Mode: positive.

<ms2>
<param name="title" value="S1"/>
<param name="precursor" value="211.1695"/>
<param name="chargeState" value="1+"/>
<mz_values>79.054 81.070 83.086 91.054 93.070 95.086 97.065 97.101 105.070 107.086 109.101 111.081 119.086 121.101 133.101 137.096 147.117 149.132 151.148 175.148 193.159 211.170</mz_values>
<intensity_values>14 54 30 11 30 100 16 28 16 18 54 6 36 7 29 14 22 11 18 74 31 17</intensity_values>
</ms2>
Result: Composition C13H23O2+; not identified further. RT = 4.1 min.
Peaks: 211.170 = C13H23O2+ (precursor); 193.159 = C13H21O+ (loss of H2O); 175.148 = C13H19+ (loss of 2 H2O); 151.148 = C11H19+ (loss of C2H4O2); 149.132 = C11H17+ (loss of C2H6O2); 147.117 = C11H15+ (loss of C2H8O2); 137.096 = C9H13O+ (loss of C4H10O); 133.101 = C10H13+ (loss of C3H10O2); 121.101 = C9H13+ (loss of C4H10O2); 111.081 = C7H11O+; 109.101 = C8H13+; 107.086 = C8H11+; 105.070 = C8H9+; 97.101 = C7H13+; 97.065 = C6H9O+; 95.086 = C7H11+; 93.070 = C7H9+; 91.054 = C7H7+; 83.086 = C6H11+; 81.070 = C6H9+; 79.054 = C6H7+

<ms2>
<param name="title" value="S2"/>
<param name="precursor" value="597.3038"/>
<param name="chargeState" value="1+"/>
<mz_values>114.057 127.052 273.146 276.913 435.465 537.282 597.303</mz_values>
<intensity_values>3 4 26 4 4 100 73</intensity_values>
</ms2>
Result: Ion C32H46NaO9+, likely [M+Na]+ of C32H46O9; structure open. RT = 4.1 min.
Peaks: 597.303 = C32H46NaO9+ (precursor); 537.282 = C30H42NaO7+ (loss of C2H4O2); 273.146 = C15H22NaO3+
Structure candidates for C32H46O9 [M+Na]+, most likely first: Cucurbitacin A, CC(=O)OC(C)(C)C=CC(=O)C(C)(O)C1C(O)CC2(C)C3CC=C4C(CC(O)C(=O)C4(C)C)C3(CO)C(=O)CC12C 0.49; 7beta-hydroxycucurbitacin B, CC(=O)OC(C)(C)C=CC(=O)C(C)(O)C1C(O)CC2(C)C3C(O)C=C4C(CC(O)C(=O)C4(C)C)C3(C)C(=O)CC12C 0.06; CC(=O)OC(C)(C)C=CC(=O)C(C)(O)C1C(O)CC2(C)C3CC=C4C(CC(=O)C(O)C4(C)C)C3(CO)C(=O)CC12C 0.04; something else 0.41

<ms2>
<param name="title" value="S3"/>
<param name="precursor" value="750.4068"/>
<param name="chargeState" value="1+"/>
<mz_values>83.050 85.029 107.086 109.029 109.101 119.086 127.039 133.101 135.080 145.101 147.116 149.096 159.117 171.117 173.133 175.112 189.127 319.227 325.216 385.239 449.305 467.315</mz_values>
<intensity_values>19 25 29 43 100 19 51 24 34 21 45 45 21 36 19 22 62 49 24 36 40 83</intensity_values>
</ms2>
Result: Ion C39H60NO13+, likely [M+NH4]+ of C39H56O13; structure open. RT = 4.1 min.
Peaks: 467.315 = C30H43O4+; 449.305 = C30H41O3+; 385.239 = C24H33O4+; 325.216 = C22H29O2+; 319.227 = C20H31O3+; 189.127 = C13H17O+; 175.112 = C12H15O+; 173.133 = C13H17+; 171.117 = C13H15+; 159.117 = C12H15+; 149.096 = C10H13O+; 147.116 = C11H15+; 145.101 = C11H13+; 135.080 = C9H11O+; 133.101 = C10H13+; 127.039 = C6H7O3+; 119.086 = C9H11+; 109.101 = C8H13+; 109.029 = C6H5O2+; 107.086 = C8H11+; 85.029 = C4H5O2+; 83.050 = C5H7O+
Structure candidates for C39H56O13 [M+NH4]+, most likely first: CC(C)=CC1CC(C)(O)C2C(CC3(C)C4CC=C5C(CC(OC6OC(COC(=O)CC(=O)O)C(O)C(O)C6O)C(=O)C5(C)C)C4(C)C(=O)CC23C)O1 (in silico) 0.19; something else 0.81

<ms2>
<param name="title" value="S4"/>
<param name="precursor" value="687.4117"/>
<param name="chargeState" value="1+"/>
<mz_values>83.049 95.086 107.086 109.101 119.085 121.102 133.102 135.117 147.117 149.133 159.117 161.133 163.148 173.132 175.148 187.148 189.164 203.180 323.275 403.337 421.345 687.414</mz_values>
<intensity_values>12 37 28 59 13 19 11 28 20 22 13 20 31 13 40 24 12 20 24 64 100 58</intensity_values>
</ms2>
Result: Composition C39H59O10+; not identified further. RT = 4.2 min.
Peaks: 687.414 = C39H59O10+ (precursor); 421.345 = C30H45O+; 403.337 = C30H43+; 203.180 = C15H23+; 189.164 = C14H21+; 187.148 = C14H19+; 175.148 = C13H19+; 173.132 = C13H17+; 163.148 = C12H19+; 161.133 = C12H17+; 159.117 = C12H15+; 149.133 = C11H17+; 147.117 = C11H15+; 135.117 = C10H15+; 133.102 = C10H13+; 121.102 = C9H13+; 119.085 = C9H11+; 109.101 = C8H13+; 107.086 = C8H11+; 95.086 = C7H11+; 83.049 = C5H7O+

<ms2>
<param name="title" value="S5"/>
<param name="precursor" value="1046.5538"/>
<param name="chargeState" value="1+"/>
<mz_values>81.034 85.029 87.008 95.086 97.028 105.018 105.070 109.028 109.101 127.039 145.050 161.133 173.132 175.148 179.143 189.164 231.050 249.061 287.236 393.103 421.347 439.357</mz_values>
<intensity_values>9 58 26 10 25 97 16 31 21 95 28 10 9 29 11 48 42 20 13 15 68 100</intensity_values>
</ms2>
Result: Ion C51H84NO21+, likely [M+NH4]+ of C51H80O21; structure open. RT = 4.2 min.
Peaks: 439.357 = C30H47O2+; 421.347 = C30H45O+; 393.103 = C15H21O12+; 249.061 = C9H13O8+; 231.050 = C9H11O7+; 189.164 = C14H21+; 179.143 = C12H19O+; 175.148 = C13H19+; 173.132 = C13H17+; 161.133 = C12H17+; 145.050 = C6H9O4+; 127.039 = C6H7O3+; 109.101 = C8H13+; 109.028 = C6H5O2+; 105.070 = C8H9+; 105.018 = C3H5O4+; 97.028 = C5H5O2+; 95.086 = C7H11+; 87.008 = C3H3O3+; 85.029 = C4H5O2+; 81.034 = C5H5O+

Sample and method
Organism or sample type: Cucumis melo
MS platform: Q Exactive
Study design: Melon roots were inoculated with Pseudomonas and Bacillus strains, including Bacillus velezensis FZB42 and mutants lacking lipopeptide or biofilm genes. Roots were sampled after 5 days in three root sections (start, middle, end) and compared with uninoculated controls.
Time: 5 days
Treatment: uninoculated control
Material: root, middle section
Data set: bacterized roots
Repository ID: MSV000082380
